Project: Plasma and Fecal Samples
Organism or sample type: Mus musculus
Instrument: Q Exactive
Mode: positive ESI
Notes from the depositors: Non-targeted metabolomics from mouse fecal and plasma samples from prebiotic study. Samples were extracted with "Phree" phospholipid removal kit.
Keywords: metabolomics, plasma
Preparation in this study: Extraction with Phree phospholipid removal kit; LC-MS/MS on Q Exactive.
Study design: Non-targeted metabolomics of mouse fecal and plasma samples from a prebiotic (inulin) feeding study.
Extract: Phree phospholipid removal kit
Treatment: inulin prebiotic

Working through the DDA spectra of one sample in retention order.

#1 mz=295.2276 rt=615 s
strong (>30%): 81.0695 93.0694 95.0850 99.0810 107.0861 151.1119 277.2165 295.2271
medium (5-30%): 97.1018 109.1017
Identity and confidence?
Ion formula C18H31O3+; adduct and structure open.
Annotated peaks: 81.0695 C6H9+; 93.0694 C7H9+; 95.0850 C7H11+; 97.1018 C7H13+; 99.0810 C6H11O+; 107.0861 C8H11+; 109.1017 C8H13+; 151.1119 C10H15O+; 277.2165 C18H29O2+ (loss of H2O); 295.2271 precursor

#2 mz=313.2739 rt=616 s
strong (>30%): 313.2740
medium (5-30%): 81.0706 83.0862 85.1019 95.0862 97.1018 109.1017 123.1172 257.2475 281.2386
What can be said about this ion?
Ion formula C19H37O3+; adduct and structure open.
Annotated peaks: 81.0706 C6H9+; 83.0862 C6H11+; 85.1019 C6H13+; 95.0862 C7H11+; 97.1018 C7H13+; 109.1017 C8H13+; 123.1172 C9H15+; 257.2475 C16H33O2+ (loss of C3H4O); 313.2740 precursor

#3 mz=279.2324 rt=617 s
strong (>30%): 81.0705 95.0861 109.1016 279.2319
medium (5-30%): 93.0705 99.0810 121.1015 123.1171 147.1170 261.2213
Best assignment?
Ion formula C18H31O2+; adduct and structure open. May be an in-source fragment.
Annotated peaks: 81.0705 C6H9+; 93.0705 C7H9+; 95.0861 C7H11+; 99.0810 C6H11O+; 109.1016 C8H13+; 121.1015 C9H13+; 123.1171 C9H15+; 147.1170 C11H15+; 261.2213 C18H29O+ (loss of H2O); 279.2319 precursor

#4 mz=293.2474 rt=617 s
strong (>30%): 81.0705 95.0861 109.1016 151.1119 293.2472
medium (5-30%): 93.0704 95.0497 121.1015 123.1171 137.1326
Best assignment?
Ion C19H33O2+, likely [M+H]+ of C19H32O2; structure open. Likely class: Fatty Acyls.
Annotated peaks: 81.0705 C6H9+; 93.0704 C7H9+; 95.0497 C6H7O+; 95.0861 C7H11+; 109.1016 C8H13+; 121.1015 C9H13+; 123.1171 C9H15+; 137.1326 C10H17+; 151.1119 C10H15O+; 293.2472 precursor

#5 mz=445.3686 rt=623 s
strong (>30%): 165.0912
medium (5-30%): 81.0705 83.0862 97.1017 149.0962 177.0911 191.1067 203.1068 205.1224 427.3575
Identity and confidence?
Ion formula C29H49O3+; adduct and structure open.
Annotated peaks: 81.0705 C6H9+; 83.0862 C6H11+; 97.1017 C7H13+; 149.0962 C10H13O+; 165.0912 C10H13O2+; 177.0911 C11H13O2+; 191.1067 C12H15O2+; 203.1068 C13H15O2+; 205.1224 C13H17O2+; 427.3575 C29H47O2+ (loss of H2O)

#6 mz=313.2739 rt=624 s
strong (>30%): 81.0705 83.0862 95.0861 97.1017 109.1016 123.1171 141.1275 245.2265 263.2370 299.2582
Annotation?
Ion formula C19H37O3+; adduct and structure open. Likely class: Fatty Acyls.
Annotated peaks: 81.0705 C6H9+; 83.0862 C6H11+; 95.0861 C7H11+; 97.1017 C7H13+; 109.1016 C8H13+; 123.1171 C9H15+; 141.1275 C9H17O+; 245.2265 C18H29+ (loss of CH8O3); 263.2370 C18H31O+ (loss of CH6O2); 299.2582 C18H35O3+ (loss of CH2)

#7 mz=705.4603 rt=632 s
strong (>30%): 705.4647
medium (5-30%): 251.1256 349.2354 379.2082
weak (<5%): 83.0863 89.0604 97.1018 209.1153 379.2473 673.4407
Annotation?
Level 4: C36H58F2N8O4 | [M+H]+.
Annotated peaks: 83.0863 C6H11+; 97.1018 C7H13+; 673.4407 C35H55F2N8O3+ (loss of CH4O); 705.4647 precursor

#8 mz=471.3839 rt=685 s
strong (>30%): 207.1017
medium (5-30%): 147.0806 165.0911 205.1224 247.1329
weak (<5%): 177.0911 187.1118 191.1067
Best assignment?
Ion formula C31H51O3+; adduct and structure open.
Annotated peaks: 147.0806 C10H11O+; 165.0911 C10H13O2+; 205.1224 C13H17O2+; 207.1017 C12H15O3+; 247.1329 C15H19O3+

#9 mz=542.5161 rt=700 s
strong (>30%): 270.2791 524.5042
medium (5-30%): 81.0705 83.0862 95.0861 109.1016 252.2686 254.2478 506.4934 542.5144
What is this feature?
Ion C33H68NO4+, likely [M+H]+ of C33H67NO4; structure open. Likely class: Sphingolipids.
Annotated peaks: 81.0705 C6H9+; 83.0862 C6H11+; 95.0861 C7H11+; 109.1016 C8H13+; 252.2686 C17H34N+; 254.2478 C16H32NO+; 270.2791 C17H36NO+; 506.4934 C33H64NO2+ (loss of 2 H2O); 524.5042 C33H66NO3+ (loss of H2O); 542.5144 precursor

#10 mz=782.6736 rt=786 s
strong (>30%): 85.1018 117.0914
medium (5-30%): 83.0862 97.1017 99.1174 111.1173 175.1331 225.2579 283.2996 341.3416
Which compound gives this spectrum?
Ion C43H92NO10+, likely [M+NH4]+ of C43H88O10; structure open.
Ranked candidates for C43H88O10 [M+NH4]+: CCCCCCCCCCCCCCCCOCC(C)OCC(C)OCC(C)OCC(C)OCC(C)OCC(C)OCC(C)OCC(C)OCC(C)O (in silico) (19%); none of these (81%)
Annotated peaks: 83.0862 C6H11+; 85.1018 C6H13+; 97.1017 C7H13+; 99.1174 C7H15+; 111.1173 C8H15+; 117.0914 C6H13O2+; 175.1331 C9H19O3+; 225.2579 C16H33+; 283.2996 C19H39O+; 341.3416 C22H45O2+

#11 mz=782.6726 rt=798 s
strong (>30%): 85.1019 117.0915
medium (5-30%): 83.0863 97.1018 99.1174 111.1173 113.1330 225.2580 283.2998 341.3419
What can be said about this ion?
Ion C43H92NO10+, likely [M+NH4]+ of C43H88O10; structure open.
Ranked candidates for C43H88O10 [M+NH4]+: CCCCCCCCCCCCCCCCOCC(C)OCC(C)OCC(C)OCC(C)OCC(C)OCC(C)OCC(C)OCC(C)OCC(C)O (in silico) (19%); none of these (81%)
Annotated peaks: 83.0863 C6H11+; 85.1019 C6H13+; 97.1018 C7H13+; 99.1174 C7H15+; 111.1173 C8H15+; 113.1330 C8H17+; 117.0915 C6H13O2+; 225.2580 C16H33+; 283.2998 C19H39O+; 341.3419 C22H45O2+

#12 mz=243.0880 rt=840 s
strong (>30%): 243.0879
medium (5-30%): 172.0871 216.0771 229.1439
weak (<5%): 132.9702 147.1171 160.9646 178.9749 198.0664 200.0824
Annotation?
lumichrome, Cc1cc2nc3[nH]c(=O)[nH]c(=O)c3nc2cc1C or a close isomer (C12H10N4O2, [M+H]+).
Ranked candidates for C12H10N4O2 [M+H]+: lumichrome, Cc1cc2nc3[nH]c(=O)[nH]c(=O)c3nc2cc1C (43%); 8,9-dimethyl-1H-pyrimido[5,4-c]cinnoline-2,4-dione, Cc1cc2nnc3c(=O)[nH]c(=O)[nH]c3c2cc1C (3%); none of these (54%)
Annotated peaks: 172.0871 C10H10N3+ (loss of C2HNO2); 198.0664 C11H8N3O+ (loss of CH3NO); 200.0824 C11H10N3O+ (loss of HNCO); 216.0771 C11H10N3O2+ (loss of HCN); 243.0879 precursor

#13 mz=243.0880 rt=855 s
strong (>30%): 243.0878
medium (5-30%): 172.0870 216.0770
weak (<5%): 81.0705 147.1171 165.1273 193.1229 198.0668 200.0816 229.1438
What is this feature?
lumichrome, Cc1cc2nc3[nH]c(=O)[nH]c(=O)c3nc2cc1C or a close isomer (C12H10N4O2, [M+H]+).
Ranked candidates for C12H10N4O2 [M+H]+: lumichrome, Cc1cc2nc3[nH]c(=O)[nH]c(=O)c3nc2cc1C (45%); none of these (55%)
Annotated peaks: 172.0870 C10H10N3+ (loss of C2HNO2); 198.0668 C11H8N3O+ (loss of CH3NO); 200.0816 C11H10N3O+ (loss of HNCO); 216.0770 C11H10N3O2+ (loss of HCN); 243.0878 precursor

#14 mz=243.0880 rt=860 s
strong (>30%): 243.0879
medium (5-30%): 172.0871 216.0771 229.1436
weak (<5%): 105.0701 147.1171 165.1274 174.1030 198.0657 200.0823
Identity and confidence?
lumichrome, Cc1cc2nc3[nH]c(=O)[nH]c(=O)c3nc2cc1C or a close isomer (C12H10N4O2, [M+H]+).
Ranked candidates for C12H10N4O2 [M+H]+: lumichrome, Cc1cc2nc3[nH]c(=O)[nH]c(=O)c3nc2cc1C (45%); none of these (55%)
Annotated peaks: 105.0701 C8H9+; 172.0871 C10H10N3+ (loss of C2HNO2); 200.0823 C11H10N3O+ (loss of HNCO); 216.0771 C11H10N3O2+ (loss of HCN); 243.0879 precursor

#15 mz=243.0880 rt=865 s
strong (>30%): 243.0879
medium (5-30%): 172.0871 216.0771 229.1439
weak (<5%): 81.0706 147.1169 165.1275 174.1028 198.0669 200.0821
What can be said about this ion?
lumichrome, Cc1cc2nc3[nH]c(=O)[nH]c(=O)c3nc2cc1C or a close isomer (C12H10N4O2, [M+H]+).
Ranked candidates for C12H10N4O2 [M+H]+: lumichrome, Cc1cc2nc3[nH]c(=O)[nH]c(=O)c3nc2cc1C (46%); none of these (54%)
Annotated peaks: 172.0871 C10H10N3+ (loss of C2HNO2); 198.0669 C11H8N3O+ (loss of CH3NO); 200.0821 C11H10N3O+ (loss of HNCO); 216.0771 C11H10N3O2+ (loss of HCN); 243.0879 precursor

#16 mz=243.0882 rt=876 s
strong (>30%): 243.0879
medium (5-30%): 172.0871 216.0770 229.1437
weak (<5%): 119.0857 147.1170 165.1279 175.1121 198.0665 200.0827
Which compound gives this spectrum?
lumichrome, Cc1cc2nc3[nH]c(=O)[nH]c(=O)c3nc2cc1C or a close isomer (C12H10N4O2, [M+H]+).
Ranked candidates for C12H10N4O2 [M+H]+: lumichrome, Cc1cc2nc3[nH]c(=O)[nH]c(=O)c3nc2cc1C (44%); 8,9-dimethyl-1H-pyrimido[5,4-c]cinnoline-2,4-dione, Cc1cc2nnc3c(=O)[nH]c(=O)[nH]c3c2cc1C (3%); none of these (53%)
Annotated peaks: 119.0857 C9H11+; 172.0871 C10H10N3+ (loss of C2HNO2); 198.0665 C11H8N3O+ (loss of CH3NO); 200.0827 C11H10N3O+ (loss of HNCO); 216.0770 C11H10N3O2+ (loss of HCN); 243.0879 precursor

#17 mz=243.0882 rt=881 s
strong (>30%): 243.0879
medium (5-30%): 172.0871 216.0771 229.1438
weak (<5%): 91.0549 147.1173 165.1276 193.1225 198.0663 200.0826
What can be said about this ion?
lumichrome, Cc1cc2nc3[nH]c(=O)[nH]c(=O)c3nc2cc1C or a close isomer (C12H10N4O2, [M+H]+).
Ranked candidates for C12H10N4O2 [M+H]+: lumichrome, Cc1cc2nc3[nH]c(=O)[nH]c(=O)c3nc2cc1C (45%); none of these (55%)
Annotated peaks: 91.0549 C7H7+; 172.0871 C10H10N3+ (loss of C2HNO2); 198.0663 C11H8N3O+ (loss of CH3NO); 200.0826 C11H10N3O+ (loss of HNCO); 216.0771 C11H10N3O2+ (loss of HCN); 243.0879 precursor

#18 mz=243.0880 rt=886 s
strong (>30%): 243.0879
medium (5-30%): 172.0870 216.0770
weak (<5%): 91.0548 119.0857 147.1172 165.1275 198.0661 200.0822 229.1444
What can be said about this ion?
lumichrome, Cc1cc2nc3[nH]c(=O)[nH]c(=O)c3nc2cc1C or a close isomer (C12H10N4O2, [M+H]+).
Ranked candidates for C12H10N4O2 [M+H]+: lumichrome, Cc1cc2nc3[nH]c(=O)[nH]c(=O)c3nc2cc1C (45%); none of these (55%)
Annotated peaks: 91.0548 C7H7+; 119.0857 C9H11+; 172.0870 C10H10N3+ (loss of C2HNO2); 198.0661 C11H8N3O+ (loss of CH3NO); 200.0822 C11H10N3O+ (loss of HNCO); 216.0770 C11H10N3O2+ (loss of HCN); 243.0879 precursor

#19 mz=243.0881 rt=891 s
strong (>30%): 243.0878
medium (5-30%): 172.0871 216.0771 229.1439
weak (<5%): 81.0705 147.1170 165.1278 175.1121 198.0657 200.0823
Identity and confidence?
lumichrome, Cc1cc2nc3[nH]c(=O)[nH]c(=O)c3nc2cc1C or a close isomer (C12H10N4O2, [M+H]+). Likely class: Pteridines and derivatives.
Ranked candidates for C12H10N4O2 [M+H]+: lumichrome, Cc1cc2nc3[nH]c(=O)[nH]c(=O)c3nc2cc1C (46%); none of these (54%)
Annotated peaks: 172.0871 C10H10N3+ (loss of C2HNO2); 200.0823 C11H10N3O+ (loss of HNCO); 216.0771 C11H10N3O2+ (loss of HCN); 243.0878 precursor

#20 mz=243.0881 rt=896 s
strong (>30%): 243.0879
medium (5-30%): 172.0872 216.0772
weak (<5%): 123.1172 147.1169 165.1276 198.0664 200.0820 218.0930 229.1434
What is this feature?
lumichrome, Cc1cc2nc3[nH]c(=O)[nH]c(=O)c3nc2cc1C or a close isomer (C12H10N4O2, [M+H]+).
Ranked candidates for C12H10N4O2 [M+H]+: lumichrome, Cc1cc2nc3[nH]c(=O)[nH]c(=O)c3nc2cc1C (46%); none of these (54%)
Annotated peaks: 172.0872 C10H10N3+ (loss of C2HNO2); 198.0664 C11H8N3O+ (loss of CH3NO); 200.0820 C11H10N3O+ (loss of HNCO); 216.0772 C11H10N3O2+ (loss of HCN); 243.0879 precursor
